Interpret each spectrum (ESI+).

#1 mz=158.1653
strong (>30%): 70.065 [C4H8N+ (loss of C4H12N2)] 72.081 [C4H10N+ (loss of C4H10N2)] 84.081 [C5H10N+ (loss of C3H10N2)] 89.107 [C4H13N2+ (loss of C4H7N)]
medium (5-30%): 58.066 [C3H8N+] 90.111 98.096 [C6H12N+ (loss of C2H8N2)] 110.096 115.123 [C6H15N2+ (loss of C2H5N)] 158.165 [C8H20N3+ precursor]
weak (<5%): 71.069 73.084 84.960 85.084 86.096 [C5H12N+ (loss of C3H8N2)] 90.977 113.071 141.138
Result: C8H20N3+; most likely C8H19N3 as [M+H]+. No structure assigned. Observed at 15 s.
Candidates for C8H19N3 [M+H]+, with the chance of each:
NCC=CCNCCCCN (in silico) 15%
CNCCCNCC=CCN (in silico) 3%
not listed 82%

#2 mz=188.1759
strong (>30%): 72.081 [C4H10N+ (piece *CCCCN)] 100.076 [C5H10NO+ (piece *CCCNC(C)=O)] 171.149 [C9H19N2O+ (loss of NH3)] 188.176 [C9H22N3O+ precursor]
medium (5-30%): 84.081 [C5H10N+] 114.091 [C6H12NO+ (loss of C3H10N2)] 117.102 [C5H13N2O+ (piece *NCCCNC(C)=O)] 126.091 129.102 [C6H13N2O+ (piece *CNCCCNC(C)=O)] 130.086
weak (<5%): 58.066 [C3H8N+] 70.065 [C4H8N+] 73.084 86.096 [C5H12N+] 101.079 116.071 147.113 172.153
Result: [M+H]+ of N1-Acetylspermidine (C9H21N3O); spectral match. CC(=O)NCCCNCCCCN. Observed at 16 s.

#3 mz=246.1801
strong (>30%): 72.081 [C4H10N+] 84.081 [C5H10N+] 84.960 86.097 [C5H12N+] 129.102 [C6H13N2O+] 147.113 [C6H15N2O2+ (loss of C5H9NO)] 246.182 [C11H24N3O3+ precursor]
medium (5-30%): 70.065 [C4H8N+] 112.112 [C7H14N+] 129.139 [C7H17N2+] 130.050 [C5H8NO3+] 130.086 [C6H12NO2+] 147.076 [C5H11N2O3+ (loss of C6H13N)] 204.018 218.984 221.983 229.154 [C11H21N2O3+ (loss of NH3)] 232.928
Result: C11H24N3O3+; most likely C11H23N3O3 as [M+H]+. No structure assigned. Observed at 18 s.

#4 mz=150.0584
strong (>30%): 56.050 [C3H6N+ (loss of C2H6O2S)] 104.053 [C4H10NS+ (loss of CH2O2)] 133.032 [C5H9O2S+ (loss of NH3)]
medium (5-30%): 61.011 [C2H5S+ (loss of C3H7NO2)] 74.060 [C3H8NO+ (loss of C2H4OS)] 87.026 [C4H7S+ (loss of CH5NO2)] 100.024 102.055 [C4H8NO2+ (loss of CH4S)] 128.019 150.058 [C5H12NO2S+ precursor]
weak (<5%): 57.053 74.024 [C2H4NO2+ (loss of C3H8S)] 84.045 [C4H6NO+ (loss of CH6OS)] 85.029 [C4H5O2+ (loss of CH7NS)] 85.048 105.057 110.008 134.035
Result: Putatively Methionine (C5H11NO2S, [M+H]+): C(N)(CCSC)C(=O)O. Observed at 21 s.

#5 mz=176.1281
strong (>30%): 101.060 [C5H9O2+ (loss of C3H9NO)] 140.107 [C8H14NO+ (loss of 2 H2O)] 176.128 [C8H18NO3+ precursor]
medium (5-30%): 55.055 [C4H7+] 58.066 [C3H8N+] 70.065 [C4H8N+] 72.081 [C4H10N+] 76.076 [C3H10NO+] 83.049 [C5H7O+ (loss of C3H11NO2)] 112.112 [C7H14N+ (loss of CH2O2 + H2O)] 129.102 134.045 141.110 158.118 [C8H16NO2+ (loss of H2O)]
weak (<5%): 88.039 [C3H6NO2+ (loss of C5H12O)] 104.071 [C4H10NO2+ (loss of C4H8O)] 116.071 [C5H10NO2+ (loss of C3H8O)] 118.086 [C5H12NO2+ (loss of C3H6O)]
Result: C8H18NO3+; most likely C8H17NO3 as [M+H]+. No structure assigned. Observed at 22 s.
Candidates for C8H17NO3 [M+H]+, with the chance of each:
5-(2-hydroxypropylamino)pentanoic acid, CC(O)CNCCCCC(=O)O 33%
5-(1-hydroxypropan-2-ylamino)pentanoic acid, CC(CO)NCCCCC(=O)O 6%
not listed 61%

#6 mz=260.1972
strong (>30%): 84.081 [C5H10N+] 86.097 [C5H12N+]
medium (5-30%): 72.081 [C4H10N+] 101.107 [C5H13N2+] 128.071 [C6H10NO2+] 129.102 [C6H13N2O+] 130.050 [C5H8NO3+] 130.086 [C6H12NO2+] 143.118 [C7H15N2O+] 147.076 [C5H11N2O3+] 147.113 [C6H15N2O2+] 148.061 171.113 [C8H15N2O2+ (loss of C4H11NO)] 243.170 [C12H23N2O3+ (loss of NH3)] 260.197 [C12H26N3O3+ precursor]
weak (<5%): 70.065 84.045 85.084
Result: C12H26N3O3+; most likely C12H25N3O3 as [M+H]+. No structure assigned. Observed at 24 s.
Candidates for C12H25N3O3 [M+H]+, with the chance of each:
isoleucyl-lysine, CCC(C)C(N)C(=O)NC(CCCCN)C(=O)O 17%
leucyllysine, CC(C)CC(N)C(=O)NC(CCCCN)C(=O)O 10%
H-Lys-Leu-OH, CC(C)CC(NC(=O)C(N)CCCCN)C(=O)O 4%
Lysyl-Isoleucine, CCC(C)C(NC(=O)C(N)CCCCN)C(=O)O 4%
not listed 65%

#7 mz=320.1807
strong (>30%): 72.081 [C4H10N+] 84.081 [C5H10N+] 86.097 [C5H12N+] 132.102 [C6H14NO2+] 173.129 [C8H17N2O2+] 187.144 [C9H19N2O2+]
medium (5-30%): 60.045 [C2H6NO+] 70.065 [C4H8N+] 74.060 [C3H8NO+] 84.045 [C4H6NO+] 101.071 [C4H9N2O+] 102.055 [C4H8NO2+] 110.072 [C5H8N3+] 129.102 [C6H13N2O+] 130.050 [C5H8NO3+] 201.123 [C9H17N2O3+] 215.139 [C10H19N2O3+] 276.217
Result: C13H26N3O6+; most likely C13H25N3O6 as [M+H]+. No structure assigned. Observed at 26 s.

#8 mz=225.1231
strong (>30%): 225.123 [C11H17N2O3+ precursor]
medium (5-30%): 101.060 [C5H9O2+] 120.081 [C8H10N+] 123.092 [C7H11N2+] 126.055 [C6H8NO2+ (loss of C5H9NO)] 179.118 [C10H15N2O+ (loss of CH2O2)]
weak (<5%): 55.055 [C4H7+] 70.065 [C4H8N+] 72.081 [C4H10N+] 84.081 [C5H10N+] 86.097 [C5H12N+] 108.044 [C6H6NO+] 109.076 [C6H9N2+] 129.102 [C6H13N2O+ (loss of C5H4O2)] 135.092 [C8H11N2+ (loss of C3H6O3)] 153.102 [C8H13N2O+ (loss of C3H4O2)] 181.133 [C10H17N2O+ (loss of CO2)] 208.096 [C11H14NO3+ (loss of NH3)]
Result: Ion formula C11H17N2O3+; adduct and structure open. Observed at 26 s.

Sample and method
Organism or sample type: Rattus norvegicus
Instrument: Q Exactive
This injection: material: feces
Project: ONR RatStudy
Repository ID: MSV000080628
